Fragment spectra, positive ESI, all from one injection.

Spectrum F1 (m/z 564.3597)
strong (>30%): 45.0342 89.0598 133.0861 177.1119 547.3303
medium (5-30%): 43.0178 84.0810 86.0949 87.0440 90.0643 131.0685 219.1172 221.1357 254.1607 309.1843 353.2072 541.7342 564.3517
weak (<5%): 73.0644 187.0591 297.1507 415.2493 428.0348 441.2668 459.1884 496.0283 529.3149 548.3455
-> Composition C24H54NO13+; not identified further. Class: Organooxygen compounds. Estimated probability 1.00.
Peak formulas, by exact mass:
- 43.0178: C2H3O+
- 45.0342: C2H5O+
- 87.0440: C4H7O2+
- 89.0598: C4H9O2+
- 133.0861: C6H13O3+
- 177.1119: C8H17O4+
- 219.1172: C17H15+
- 309.1843: C21H25O2+
- 547.3303: C24H51O13+
- 564.3517: C24H54NO13+ (precursor)

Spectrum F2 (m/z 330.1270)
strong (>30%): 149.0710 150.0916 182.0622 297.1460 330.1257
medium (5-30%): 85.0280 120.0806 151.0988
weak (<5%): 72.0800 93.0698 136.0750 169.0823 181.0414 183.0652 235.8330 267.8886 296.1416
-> C17H19N3O2S, [M+H]+: Ufiprazole or an isomer (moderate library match). COc1ccc2nc(SCc3ncc(C)c(OC)c3C)[nH]c2c1. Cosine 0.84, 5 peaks.
Peak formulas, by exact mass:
- 149.0710: C8H9N2O+
- 150.0916: C9H12NO+
- 151.0988: C9H13NO+•
- 182.0622: C9H12NOS+
- 297.1460: C17H19N3O2+•
- 330.1257: C17H20N3O2S+ (precursor)

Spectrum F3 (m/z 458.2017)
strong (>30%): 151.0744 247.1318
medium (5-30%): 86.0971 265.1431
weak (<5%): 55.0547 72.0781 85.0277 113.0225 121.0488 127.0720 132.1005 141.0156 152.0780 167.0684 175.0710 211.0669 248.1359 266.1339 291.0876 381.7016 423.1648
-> Ion C21H32NO10+, likely [M+NH4]+ of C21H28O10; structure open. Estimated probability 0.97.
Candidates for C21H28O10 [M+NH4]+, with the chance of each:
- gamma-CEHC glucuronide, Cc1c(OC2OC(C(=O)O)C(O)C(O)C2O)cc2c(c1C)OC(C)(CCC(=O)O)CC2: 45%
- not listed: 55%
Peak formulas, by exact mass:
- 85.0277: C4H5O2+
- 151.0744: C9H11O2+
- 247.1318: C15H19O3+
- 265.1431: C15H21O4+

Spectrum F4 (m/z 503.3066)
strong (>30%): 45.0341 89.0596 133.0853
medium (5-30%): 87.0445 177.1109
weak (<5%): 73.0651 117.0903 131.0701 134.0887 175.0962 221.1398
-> C22H46O12, [M+H]+: undecaethylene glycol or an isomer (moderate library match). OCCOCCOCCOCCOCCOCCOCCOCCOCCOCCOCCO. Belongs to Organic oxygen compounds / Organooxygen compounds. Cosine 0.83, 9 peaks.
Peak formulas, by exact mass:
- 87.0445: C4H7O2+
- 89.0596: C4H9O2+
- 117.0903: C6H13O2+
- 131.0701: C6H11O3+
- 133.0853: C6H13O3+
- 175.0962: C8H15O4+
- 177.1109: C8H17O4+

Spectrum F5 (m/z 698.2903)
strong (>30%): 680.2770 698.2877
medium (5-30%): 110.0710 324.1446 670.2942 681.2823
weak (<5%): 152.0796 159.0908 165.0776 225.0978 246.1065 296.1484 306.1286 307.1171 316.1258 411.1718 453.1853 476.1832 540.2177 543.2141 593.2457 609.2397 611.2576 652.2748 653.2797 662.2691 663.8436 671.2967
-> Ion C31H40N9O10+, likely [M+H]+ of C31H39N9O10; structure open. Class: Carboxylic acids and derivatives. Estimated probability 0.92.
Candidates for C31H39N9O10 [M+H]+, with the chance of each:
- CC1NC(=O)C(CO)NC(=O)C(Cc2cnc[nH]2)NC(=O)C(Cc2c[nH]c3ccccc23)NC(=O)C(CCC(=O)O)NC(=O)C(CO)NC1=O (in silico): 5%
- CC1NC(=O)C(CO)NC(=O)C(CCC(=O)O)NC(=O)C(Cc2c[nH]c3ccccc23)NC(=O)C(Cc2cnc[nH]2)NC(=O)C(CO)NC1=O (in silico): 5%
- not listed: 90%
Peak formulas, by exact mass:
- 110.0710: C5H8N3+
- 159.0908: C10H11N2+
- 296.1484: C15H22NO5+
- 306.1286: C11H20N3O7+
- 593.2457: C28H33N8O7+
- 611.2576: C28H35N8O8+
- 662.2691: C31H36N9O8+
- 670.2942: C30H40N9O9+
- 680.2770: C31H38N9O9+
- 698.2877: C31H40N9O10+ (precursor)

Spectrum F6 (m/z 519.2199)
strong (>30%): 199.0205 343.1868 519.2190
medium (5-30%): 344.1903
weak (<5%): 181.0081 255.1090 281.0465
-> Ion C25H36NaO10+, likely [M+Na]+ of C25H36O10; structure open. Estimated probability 0.92.
Peak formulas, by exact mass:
- 199.0205: C6H8NaO6+
- 343.1868: C19H28NaO4+
- 519.2190: C25H36NaO10+ (precursor)

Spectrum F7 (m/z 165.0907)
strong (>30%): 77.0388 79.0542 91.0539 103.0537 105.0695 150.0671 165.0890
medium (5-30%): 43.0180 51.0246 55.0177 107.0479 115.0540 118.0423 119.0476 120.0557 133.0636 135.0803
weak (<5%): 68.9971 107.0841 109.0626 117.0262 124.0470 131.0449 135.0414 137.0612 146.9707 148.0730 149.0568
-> Composition C10H13O2+; not identified further. Estimated probability 1.00.
Peak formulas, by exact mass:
- 43.0180: C2H3O+
- 55.0177: C3H3O+
- 77.0388: C6H5+
- 79.0542: C6H7+
- 91.0539: C7H7+
- 103.0537: C8H7+
- 105.0695: C8H9+
- 107.0479: C7H7O+
- 115.0540: C9H7+
- 133.0636: C9H9O+
- 135.0803: C9H11O+
- 150.0671: C9H10O2+•
- 165.0890: C10H13O2+ (precursor)

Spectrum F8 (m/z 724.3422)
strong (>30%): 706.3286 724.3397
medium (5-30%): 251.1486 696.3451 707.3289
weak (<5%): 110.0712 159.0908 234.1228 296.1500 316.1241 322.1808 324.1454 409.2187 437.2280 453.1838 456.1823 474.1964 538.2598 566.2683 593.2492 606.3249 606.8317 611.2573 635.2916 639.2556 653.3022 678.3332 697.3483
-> Ion C34H46N9O9+, likely [M+H]+ of C34H45N9O9; structure open. Class: Carboxylic acids and derivatives. Estimated probability 0.95.
Candidates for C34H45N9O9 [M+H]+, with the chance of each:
- CCC(C)C1NC(=O)C(Cc2cnc[nH]2)NC(=O)C(Cc2c[nH]c3ccccc23)NC(=O)C(CCC(=O)O)NC(=O)C(CO)NC(=O)C(C)NC1=O (in silico): 6%
- CC(C)CC1NC(=O)C(C)NC(=O)C(CO)NC(=O)C(CCC(=O)O)NC(=O)C(Cc2c[nH]c3ccccc23)NC(=O)C(Cc2cnc[nH]2)NC1=O (in silico): 4%
- not listed: 90%
Peak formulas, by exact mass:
- 110.0712: C5H8N3+
- 159.0908: C10H11N2+
- 316.1241: C11H18N5O6+
- 322.1808: C21H24NO2+
- 324.1454: C17H18N5O2+
- 456.1823: C17H26N7O8+
- 538.2598: C23H36N7O8+
- 653.3022: C31H41N8O8+
- 678.3332: C33H44N9O7+
- 696.3451: C33H46N9O8+
- 706.3286: C34H44N9O8+
- 724.3397: C34H46N9O9+ (precursor)

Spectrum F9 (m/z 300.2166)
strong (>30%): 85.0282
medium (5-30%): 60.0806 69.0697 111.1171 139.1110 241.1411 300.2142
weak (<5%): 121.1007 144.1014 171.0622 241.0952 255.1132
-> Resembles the [M]+ spectrum of CAR 5:0 (m/z 246.1700); the precursor differs by +C4H6. That gives C16H30NO4+. Treat the relationship as a lead only. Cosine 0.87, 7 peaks.
Peak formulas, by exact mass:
- 60.0806: C3H10N+
- 85.0282: C4H5O2+
- 111.1171: C8H15+
- 139.1110: C9H15O+
- 144.1014: C7H14NO2+
- 300.2142: C16H30NO4+ (precursor)

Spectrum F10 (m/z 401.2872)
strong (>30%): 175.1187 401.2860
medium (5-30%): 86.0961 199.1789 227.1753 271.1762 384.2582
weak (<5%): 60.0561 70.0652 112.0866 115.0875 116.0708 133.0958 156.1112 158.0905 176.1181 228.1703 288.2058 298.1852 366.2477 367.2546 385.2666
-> Composition C18H37N6O4+; not identified further. Class: Polypeptides. Estimated probability 1.00.
Peak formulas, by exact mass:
- 70.0652: C4H8N+
- 86.0961: C5H12N+
- 116.0708: C5H10NO2+
- 175.1187: C6H15N4O2+
- 227.1753: C12H23N2O2+
- 271.1762: C12H23N4O3+
- 366.2477: C18H32N5O3+
- 384.2582: C18H34N5O4+
- 401.2860: C18H37N6O4+ (precursor)

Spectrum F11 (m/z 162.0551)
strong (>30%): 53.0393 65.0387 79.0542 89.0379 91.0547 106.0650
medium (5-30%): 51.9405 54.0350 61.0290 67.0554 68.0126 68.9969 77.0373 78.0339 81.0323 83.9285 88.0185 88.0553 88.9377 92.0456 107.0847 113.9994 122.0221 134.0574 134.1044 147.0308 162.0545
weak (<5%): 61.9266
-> Level 3: related to the [M+H-H2O]+ ion of Pyridoxal, Cc1ncc(CO)c(C=O)c1O, with +C (+12.0000 Da). That gives C9H8NO2+. Treat the relationship as a lead only. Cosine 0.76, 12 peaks.
Peak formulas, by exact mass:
- 53.0393: C4H5+
- 65.0387: C5H5+
- 78.0339: C5H4N+
- 79.0542: C6H7+
- 81.0323: C5H5O+
- 89.0379: C7H5+
- 91.0547: C7H7+
- 106.0650: C7H8N+
- 162.0545: C9H8NO2+ (precursor)

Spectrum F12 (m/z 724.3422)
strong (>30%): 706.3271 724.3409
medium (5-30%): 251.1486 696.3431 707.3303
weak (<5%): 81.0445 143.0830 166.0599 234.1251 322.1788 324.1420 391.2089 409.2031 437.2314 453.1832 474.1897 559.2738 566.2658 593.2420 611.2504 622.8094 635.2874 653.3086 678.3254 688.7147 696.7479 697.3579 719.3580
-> Ion C34H46N9O9+, likely [M+H]+ of C34H45N9O9; structure open. Class: Carboxylic acids and derivatives. Estimated probability 0.91.
Candidates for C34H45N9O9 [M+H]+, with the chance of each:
- CCC(C)C1NC(=O)C(Cc2cnc[nH]2)NC(=O)C(Cc2c[nH]c3ccccc23)NC(=O)C(CCC(=O)O)NC(=O)C(CO)NC(=O)C(C)NC1=O (in silico): 6%
- CC(C)CC1NC(=O)C(C)NC(=O)C(CO)NC(=O)C(CCC(=O)O)NC(=O)C(Cc2c[nH]c3ccccc23)NC(=O)C(Cc2cnc[nH]2)NC1=O (in silico): 4%
- not listed: 90%
Peak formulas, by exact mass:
- 81.0445: C4H5N2+
- 166.0599: C7H8N3O2+
- 234.1251: C14H18O3+•
- 322.1788: C21H24NO2+
- 474.1897: C28H28NO6+
- 566.2658: C23H36N9O8+
- 696.3431: C33H46N9O8+
- 706.3271: C34H44N9O8+
- 724.3409: C34H46N9O9+ (precursor)

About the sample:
Species: Homo sapiens
Acquired on: 6545 Q-TOF LC/MS
Data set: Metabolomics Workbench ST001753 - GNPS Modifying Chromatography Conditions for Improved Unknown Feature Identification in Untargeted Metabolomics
